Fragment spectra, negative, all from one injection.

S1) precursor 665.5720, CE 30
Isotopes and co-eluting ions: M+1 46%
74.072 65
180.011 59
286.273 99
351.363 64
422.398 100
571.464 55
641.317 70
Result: No confident match or formula. Observed at 1145 s.

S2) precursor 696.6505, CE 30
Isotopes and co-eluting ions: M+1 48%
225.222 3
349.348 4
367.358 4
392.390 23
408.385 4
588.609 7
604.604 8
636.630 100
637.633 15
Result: Lipid Cer 41:0;O2 (C41H83NO3, [M+CH3COO]-); chains and positions are not fixed. Observed at 1147 s.
Fragment ions: m/z 636.630 C41H82NO3- (loss of C2H4O2); m/z 604.604 C40H78NO2- (loss of C3H8O3); m/z 588.609 C40H78NO-; m/z 408.385 C26H50NO2-; m/z 392.390 C26H50NO-; m/z 367.358 C24H47O2-; m/z 349.348 C24H45O-

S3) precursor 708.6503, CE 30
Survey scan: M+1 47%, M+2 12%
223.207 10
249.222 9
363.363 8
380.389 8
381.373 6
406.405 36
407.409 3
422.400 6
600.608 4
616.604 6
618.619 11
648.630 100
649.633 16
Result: Ion C44H86NO5-, likely [M+CH3COO]- of C42H83NO3; structure open. Class: Sphingolipids. Observed at 1150 s.
Fragment ions: m/z 648.630 C42H82NO3- (loss of C2H4O2); m/z 618.619 C41H80NO2- (loss of C3H6O3); m/z 616.604 C41H78NO2- (loss of C3H8O3); m/z 600.608 C41H78NO-; m/z 422.400 C27H52NO2-; m/z 406.405 C27H52NO-; m/z 381.373 C25H49O2-; m/z 380.389 C25H50NO-; m/z 363.363 C25H47O-; m/z 249.222 C17H29O-; m/z 223.207 C15H27O-

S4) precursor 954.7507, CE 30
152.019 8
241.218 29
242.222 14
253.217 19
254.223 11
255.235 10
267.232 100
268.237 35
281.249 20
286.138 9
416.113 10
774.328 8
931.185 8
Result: Unassigned. Observed at 1156 s.

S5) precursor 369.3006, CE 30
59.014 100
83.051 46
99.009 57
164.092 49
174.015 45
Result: Ion formula C22H41O4-; adduct and structure open. Observed at 1160 s.
Fragment ions: m/z 99.009 C4H3O3-; m/z 83.051 C5H7O-; m/z 59.014 C2H3O2-
Structure candidates for C22H42O4 [M-H]-, most likely first: Di(2-ethylhexyl) adipate, CCCCC(CC)COC(=O)CCCCC(=O)OCC(CC)CCCC, p=0.26; Dioctyl adipate, CCCCCCCCOC(=O)CCCCC(=O)OCCCCCCCC, p=0.03; not listed, p=0.71

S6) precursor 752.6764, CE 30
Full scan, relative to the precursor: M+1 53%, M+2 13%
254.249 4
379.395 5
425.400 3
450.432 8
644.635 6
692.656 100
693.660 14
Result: Ion C46H90NO6-, likely [M+CH3COO]- of C44H87NO4; structure open. Class: Sphingolipids. Observed at 1161 s.
Fragment ions: m/z 692.656 C44H86NO4- (loss of C2H4O2); m/z 644.635 C43H82NO2-; m/z 450.432 C29H56NO2-; m/z 379.395 C26H51O-; m/z 254.249 C16H32NO-

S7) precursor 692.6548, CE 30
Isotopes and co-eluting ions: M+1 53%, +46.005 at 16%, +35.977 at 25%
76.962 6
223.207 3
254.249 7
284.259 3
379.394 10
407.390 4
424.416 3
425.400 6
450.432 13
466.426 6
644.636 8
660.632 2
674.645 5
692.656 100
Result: Ion formula C44H86NO4-; adduct and structure open. Class: Sphingolipids. Observed at 1161 s.
Fragment ions: m/z 692.656 precursor; m/z 674.645 C44H84NO3- (loss of H2O); m/z 644.636 C43H82NO2- (loss of CH4O2); m/z 466.426 C29H56NO3-; m/z 450.432 C29H56NO2-; m/z 425.400 C27H53O3-; m/z 424.416 C27H54NO2-; m/z 407.390 C27H51O2-; m/z 379.394 C26H51O-; m/z 284.259 C17H34NO2-; m/z 254.249 C16H32NO-; m/z 223.207 C15H27O-

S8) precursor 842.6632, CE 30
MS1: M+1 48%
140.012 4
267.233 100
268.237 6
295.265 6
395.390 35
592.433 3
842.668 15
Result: Head-group and chain ions give phosphatidylethanolamine: PE 17:1_26:0, C48H94NO8P, [M-H]-. Observed at 1172 s.
Fragment ions: m/z 842.668 precursor; m/z 395.390 C26H51O2-; m/z 295.265 C19H35O2-; m/z 267.233 C17H31O2-

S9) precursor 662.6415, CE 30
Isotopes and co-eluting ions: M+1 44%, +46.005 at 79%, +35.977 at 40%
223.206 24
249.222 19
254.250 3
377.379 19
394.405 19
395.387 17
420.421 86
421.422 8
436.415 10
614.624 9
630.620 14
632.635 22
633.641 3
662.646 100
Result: Ion C43H84NO3-, likely [M-H]- of C43H85NO3; structure open. Class: Sphingolipids. Observed at 1174 s.
Fragment ions: m/z 662.646 precursor; m/z 632.635 C42H82NO2- (loss of CH2O); m/z 630.620 C42H80NO2- (loss of CH4O); m/z 614.624 C42H80NO- (loss of CH4O2); m/z 436.415 C28H54NO2-; m/z 420.421 C28H54NO-; m/z 394.405 C26H52NO-; m/z 377.379 C26H49O-; m/z 254.250 C16H32NO-; m/z 249.222 C17H29O-; m/z 223.206 C15H27O-

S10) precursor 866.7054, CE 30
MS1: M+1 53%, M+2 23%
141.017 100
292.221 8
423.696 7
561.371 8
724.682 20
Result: Unknown. Observed at 1174 s.

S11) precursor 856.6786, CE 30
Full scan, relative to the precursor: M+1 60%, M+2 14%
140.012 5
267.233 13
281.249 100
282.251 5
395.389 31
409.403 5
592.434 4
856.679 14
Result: phosphatidylethanolamine; PE 18:1_26:0; C49H96NO8P; [M-H]-. Observed at 1181 s.
Fragment ions: m/z 856.679 precursor; m/z 395.389 C26H51O2-; m/z 281.249 C18H33O2-; m/z 267.233 C17H31O2-; m/z 140.012 C2H7NO4P-

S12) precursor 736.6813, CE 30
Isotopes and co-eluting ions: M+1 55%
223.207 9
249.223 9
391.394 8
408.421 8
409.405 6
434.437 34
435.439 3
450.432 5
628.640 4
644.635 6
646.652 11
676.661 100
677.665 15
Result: Ion C46H90NO5-, likely [M+CH3COO]- of C44H87NO3; structure open. Class: Sphingolipids. Observed at 1182 s.
Fragment ions: m/z 676.661 C44H86NO3- (loss of C2H4O2); m/z 644.635 C43H82NO2- (loss of C3H8O3); m/z 628.640 C43H82NO-; m/z 450.432 C29H56NO2-; m/z 434.437 C29H56NO-; m/z 409.405 C27H53O2-; m/z 408.421 C27H54NO-; m/z 391.394 C27H51O-; m/z 249.223 C17H29O-; m/z 223.207 C15H27O-

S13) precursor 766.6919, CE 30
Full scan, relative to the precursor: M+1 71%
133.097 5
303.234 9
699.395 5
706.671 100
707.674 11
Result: Ion formula C47H92NO6-; adduct and structure open. Class: Sphingolipids. Observed at 1182 s.
Fragment ions: m/z 706.671 C45H88NO4- (loss of C2H4O2); m/z 303.234 C20H31O2-

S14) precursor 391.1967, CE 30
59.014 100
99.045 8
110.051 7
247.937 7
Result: Ion formula C18H31O9-; adduct and structure open. Observed at 1186 s.
Fragment ions: m/z 99.045 C5H7O2-; m/z 59.014 C2H3O2-

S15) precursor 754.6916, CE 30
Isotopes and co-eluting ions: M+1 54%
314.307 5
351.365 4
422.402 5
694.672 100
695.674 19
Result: Lipid Cer 44:0;O3 (C44H89NO4, [M+CH3COO]-); chains and positions are not fixed. Observed at 1187 s.
Fragment ions: m/z 694.672 C44H88NO4- (loss of C2H4O2); m/z 314.307 C19H40NO2-

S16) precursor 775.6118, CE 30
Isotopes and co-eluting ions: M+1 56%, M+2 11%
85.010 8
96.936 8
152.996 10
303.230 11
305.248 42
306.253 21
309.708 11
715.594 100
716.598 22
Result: Unknown. Observed at 1189 s.

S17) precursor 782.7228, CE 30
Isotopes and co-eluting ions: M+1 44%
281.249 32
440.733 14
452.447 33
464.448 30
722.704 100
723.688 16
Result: Lipid Cer 46:0;O3 (C46H93NO4, [M+CH3COO]-); chains and positions are not fixed. Observed at 1200 s.
Fragment ions: m/z 723.688 C46H91O5- (loss of C2H5NO); m/z 722.704 C46H92NO4- (loss of C2H4O2); m/z 464.448 C30H58NO2-; m/z 452.447 C29H58NO2-; m/z 281.249 C18H33O2-

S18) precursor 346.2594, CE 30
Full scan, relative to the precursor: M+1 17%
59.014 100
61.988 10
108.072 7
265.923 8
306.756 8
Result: Ion formula C18H36NO5-; adduct and structure open. Observed at 1204 s.
Fragment ions: m/z 59.014 C2H3O2-

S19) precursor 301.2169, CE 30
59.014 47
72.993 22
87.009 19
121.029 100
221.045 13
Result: Ion C20H29O2-, likely [M-H]- of C20H30O2; structure open. Observed at 1212 s.
Fragment ions: m/z 121.029 C7H5O2-; m/z 59.014 C2H3O2-

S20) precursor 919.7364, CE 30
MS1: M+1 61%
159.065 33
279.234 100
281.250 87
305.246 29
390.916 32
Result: No confident match or formula. Observed at 1212 s.

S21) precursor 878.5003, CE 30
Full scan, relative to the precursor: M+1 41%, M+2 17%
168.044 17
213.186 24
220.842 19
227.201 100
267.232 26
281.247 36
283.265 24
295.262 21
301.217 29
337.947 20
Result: No confident match or formula. Observed at 1220 s.

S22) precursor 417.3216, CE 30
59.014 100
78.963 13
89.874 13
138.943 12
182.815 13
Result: Ion formula C23H45O6-; adduct and structure open. Observed at 1238 s.
Fragment ions: m/z 59.014 C2H3O2-

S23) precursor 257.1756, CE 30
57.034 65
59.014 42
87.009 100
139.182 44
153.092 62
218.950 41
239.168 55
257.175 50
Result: Ion formula C14H25O4-; adduct and structure open. Observed at 1241 s.
Fragment ions: m/z 257.175 precursor; m/z 153.092 C9H13O2-; m/z 87.009 C3H3O3-; m/z 59.014 C2H3O2-; m/z 57.034 C3H5O-

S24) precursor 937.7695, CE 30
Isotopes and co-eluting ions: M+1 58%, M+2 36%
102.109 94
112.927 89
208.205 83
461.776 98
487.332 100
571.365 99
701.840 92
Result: Unassigned. Observed at 1249 s.

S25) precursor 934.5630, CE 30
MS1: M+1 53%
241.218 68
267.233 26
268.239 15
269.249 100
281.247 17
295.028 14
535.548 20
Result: Not annotated. Observed at 1250 s.

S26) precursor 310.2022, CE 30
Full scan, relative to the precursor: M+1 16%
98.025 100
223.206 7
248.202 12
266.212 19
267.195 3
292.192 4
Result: Ion C17H28NO4-, likely [M-H]- of C17H29NO4; structure open. Observed at 1292 s.
Fragment ions: m/z 266.212 C16H28NO2- (loss of CO2); m/z 248.202 C16H26NO- (loss of CH2O3); m/z 223.206 C15H27O- (loss of C2HNO3); m/z 98.025 C4H4NO2-

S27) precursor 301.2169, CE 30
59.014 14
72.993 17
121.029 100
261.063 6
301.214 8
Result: Ion C20H29O2-, likely [M-H]- of C20H30O2; structure open. Observed at 1300 s.
Fragment ions: m/z 301.214 precursor; m/z 121.029 C7H5O2-; m/z 59.014 C2H3O2-

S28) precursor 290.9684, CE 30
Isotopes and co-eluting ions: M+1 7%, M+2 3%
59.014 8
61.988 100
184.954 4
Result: No confident match or formula. Observed at 1308 s.

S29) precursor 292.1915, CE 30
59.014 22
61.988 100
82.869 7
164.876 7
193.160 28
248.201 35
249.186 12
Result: Ion formula C17H26NO3-; adduct and structure open. Another ion of the same compound would help confirm this. Observed at 1308 s.
Fragment ions: m/z 249.186 C16H25O2- (loss of HNCO); m/z 248.201 C16H26NO- (loss of CO2); m/z 193.160 C13H21O- (loss of C4H5NO2); m/z 59.014 C2H3O2-

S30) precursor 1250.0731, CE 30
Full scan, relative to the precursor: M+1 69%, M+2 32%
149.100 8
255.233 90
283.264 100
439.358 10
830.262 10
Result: Unknown. Observed at 1311 s.

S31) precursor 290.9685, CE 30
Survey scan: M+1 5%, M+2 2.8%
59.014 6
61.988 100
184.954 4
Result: Unknown. Observed at 1313 s.

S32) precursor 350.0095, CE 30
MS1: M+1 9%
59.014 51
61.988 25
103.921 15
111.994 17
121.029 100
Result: Not annotated. Observed at 1314 s.

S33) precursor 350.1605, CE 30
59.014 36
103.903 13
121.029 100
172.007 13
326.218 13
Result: Ion formula C18H24NO6-; adduct and structure open. Observed at 1315 s.
Fragment ions: m/z 121.029 C7H5O2-; m/z 59.014 C2H3O2-

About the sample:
Source: Caenorhabditis elegans
Mass spectrometer: Thermo Orbitrap ID-X Tribrid
Preparation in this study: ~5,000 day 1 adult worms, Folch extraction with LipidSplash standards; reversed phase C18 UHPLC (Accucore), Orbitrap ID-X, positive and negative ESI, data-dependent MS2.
Material: whole worms (day 1 adults)
Time: day 1 adult
Genotype: wild type
Method: negative mode lipidomics, C18
Medium: NGM plates with OP50, 51 mM NaCl
Data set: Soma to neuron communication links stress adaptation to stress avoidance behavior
